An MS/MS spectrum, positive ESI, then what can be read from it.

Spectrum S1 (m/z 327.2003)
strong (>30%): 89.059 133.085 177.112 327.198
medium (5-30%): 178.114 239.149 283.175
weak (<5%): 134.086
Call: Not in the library, but it fragments like Nonaethylene glycol (OCCOCCOCCOCCOCCOCCOCCOCCOCCO) offset by -88.0524 = -C4H8O2. Formula C14H30O8, [M+H]+. The scaffold is a hypothesis. Eluted at 2.3 min.
Annotated peaks: 89.059 C4H9O2+; 133.085 C6H13O3+ (C8H18O5 lost); 239.149 C10H23O6+ (C4H8O2 lost); 283.175 C12H27O7+ (C2H4O lost); 327.198 C14H31O8+ precursor

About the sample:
Species: Homo sapiens
Mass spectrometer: maXis impact HD
Extract: 90% ethanol-water
Material: stool (fecal swab)
Method: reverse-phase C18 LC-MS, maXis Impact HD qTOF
Title: American Gut Phase 1 - Metabolomics
